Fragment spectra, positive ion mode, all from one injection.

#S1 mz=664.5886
552.3344   100
339.2892   100 = C21H39O3+
496.2678   70
365.3065   70 = C23H41O3+
608.3963   51
629.5475   49
495.2675   17
553.3287   10
551.3247   8
83.0626   7
259.2129   7
60.0445   7 = C2H6NO+
ID: Lipid: DG 18:1_20:2 (C41H74O5, [M+NH4]+).

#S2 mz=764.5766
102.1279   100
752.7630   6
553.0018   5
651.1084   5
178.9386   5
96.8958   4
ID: Unknown.

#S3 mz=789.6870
184.0733   100 = C5H15NO4P+
661.7167   4
771.4621   4
83.9512   4
549.0548   4
78.0379   4
91.8598   3
104.0496   3
94.9571   3
77.0357   3
ID: Lipid: SM 40:0;O2 (C45H93N2O6P, [M+H]+).

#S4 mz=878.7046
184.0736   100 = C5H15NO4P+
878.7013   86 = precursor
574.2803   12
410.7682   11
94.0479   10
177.9121   10
719.8438   9
226.9514   9
371.7578   9
ID: Lipid: PC O-44:5 (C52H96NO7P, [M+H]+). Sum composition; the individual chains are not resolved.

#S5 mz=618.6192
264.2688   100 = C18H34N+
250.2538   14 = C17H32N+
212.9070   10
282.2792   9 = C18H36NO+
191.8069   9
62.9411   9
ID: Composition C41H80NO2+; not identified further.

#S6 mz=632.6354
614.6232   100 = C42H80NO+
632.6370   66 = precursor
392.3899   25 = C26H50NO+
95.0857   7 = C7H11+
83.0855   7 = C6H11+
528.7593   6
148.9999   5
159.1831   5
181.0109   5
ID: Composition C42H82NO2+; not identified further.

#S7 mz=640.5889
605.5510   100 = C39H73O4+
341.3046   75 = C21H41O3+
339.2900   59 = C21H39O3+
313.2737   32 = C19H37O3+
367.3197   32 = C23H43O3+
95.0855   7 = C7H11+
571.2650   7
71.0854   6 = C5H11+
418.2133   6
56.9195   5
ID: Level 3: DG 36:1 | C39H74O5 | [M+NH4]+.

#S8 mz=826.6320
685.6132   100 = C45H81O4+
397.3666   53 = C25H49O3+
184.0734   8 = C5H15NO4P+
71.0857   8 = C5H11+
786.6801   7
518.4550   7
386.7521   7
201.8947   7
224.8011   7
312.9420   6
291.1500   6
ID: Composition C47H89NO8P+; not identified further.

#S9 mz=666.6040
367.3210   100 = C23H43O3+
631.5634   90
339.2896   72 = C21H39O3+
648.6271   24
630.5391   18
499.4349   15 = C30H59O5+
272.0865   15
209.0480   15
412.1968   15
551.1102   14
253.8519   13
138.1677   12
109.1021   12 = C8H13+
82.0516   11
ID: [M+NH4]+ of DG 18:1_20:1, C41H76O5 (rule-based lipid annotation).

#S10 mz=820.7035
292.2997   100 = C20H38N+
264.2689   78 = C18H34N+
547.1957   15
642.6487   14
331.6743   14
233.0070   13
ID: Likely formula C50H95NO8 ([M+H-H2O]+, ion C50H94NO7+).

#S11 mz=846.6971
184.0736   100 = C5H15NO4P+
239.0949   6
221.0836   5
185.0768   4
300.3575   4
607.9722   4
705.6083   3
638.7842   3
369.1239   3
66.0619   3
ID: Fragments are those of a phosphatidylcholine. Mass fits PC 40:0, C48H96NO8P, as [M+H]+.

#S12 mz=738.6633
467.4090   100 = C29H55O4+
493.4256   81 = C31H57O4+
495.4397   79 = C31H59O4+
136.8237   60
334.0588   60
439.3783   59 = C27H51O4+
374.8898   46
312.9633   44
ID: Lipid: TG 42:1 (C45H84O6, [M+NH4]+).

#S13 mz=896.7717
599.5042   100 = C39H67O4+
81.0699   7 = C6H9+
159.1734   5
76.9608   5
ID: Likely formula C57H98O6 ([M+NH4]+, ion C57H102NO6+).

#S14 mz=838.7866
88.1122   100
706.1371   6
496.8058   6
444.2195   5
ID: Composition C52H104NO6+; not identified further. Likely class: Glycerolipids.

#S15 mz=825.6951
825.6945   100 = precursor
571.4719   8
549.4867   5
543.4395   3
597.4880   3 = C37H66NaO4+
575.5038   2
547.4771   2
351.7421   2
148.0351   1
98.9337   1
70.9688   1
58.0389   1
ID: Likely formula C51H94O6 ([M+Na]+, ion C51H94NaO6+).

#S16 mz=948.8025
603.5340   100 = C39H71O4+
649.5177   27 = C43H69O4+
431.1780   26
606.0668   26
304.1229   26
105.9288   25
335.2919   23
198.0401   22 = C8H8NO5+
ID: Composition C61H106NO6+; not identified further.

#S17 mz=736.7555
718.7438   100 = C48H96NO2+
513.5428   10
74.0965   10 = C4H12N+
343.1567   8
418.2144   8
175.8349   8
368.3887   8 = C24H50NO+
645.4413   7
59.0496   7 = C3H7O+
55.9993   6
92.0061   6
93.0913   6
ID: Likely formula C48H97NO3 ([M+H]+, ion C48H98NO3+).

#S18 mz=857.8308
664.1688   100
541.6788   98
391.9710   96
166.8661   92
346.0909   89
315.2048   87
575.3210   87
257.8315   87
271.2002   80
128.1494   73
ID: Unassigned.

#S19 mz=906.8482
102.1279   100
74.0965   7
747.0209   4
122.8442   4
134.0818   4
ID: Composition C57H112NO6+; not identified further.

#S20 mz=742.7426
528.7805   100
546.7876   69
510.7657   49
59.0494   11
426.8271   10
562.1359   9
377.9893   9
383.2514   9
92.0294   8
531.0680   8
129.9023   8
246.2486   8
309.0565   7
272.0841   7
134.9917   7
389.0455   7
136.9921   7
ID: Unknown.

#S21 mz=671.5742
671.5746   100 = precursor
303.2296   47 = C18H32NaO2+
360.1065   3
324.0941   3
100.0232   3
ID: [M+Na]+ of CE 18:2, C45H76O2. Another ion of the same compound would help confirm this.

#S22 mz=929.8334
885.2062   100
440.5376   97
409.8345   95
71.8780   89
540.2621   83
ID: No annotation.

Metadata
Sample origin: Homo sapiens
Mass spectrometer: Thermo Q Exactive Orbitrap
Sample metadata: strain: LNCaP AI; method: positive polarity, reversed-phase C18; extract: butanol-methanol (1:1); material: LNCaP AI cells; chromatography: Reversed phase; Acquity CSH C18 (100 x 2.1mm, 1.7um)
Study: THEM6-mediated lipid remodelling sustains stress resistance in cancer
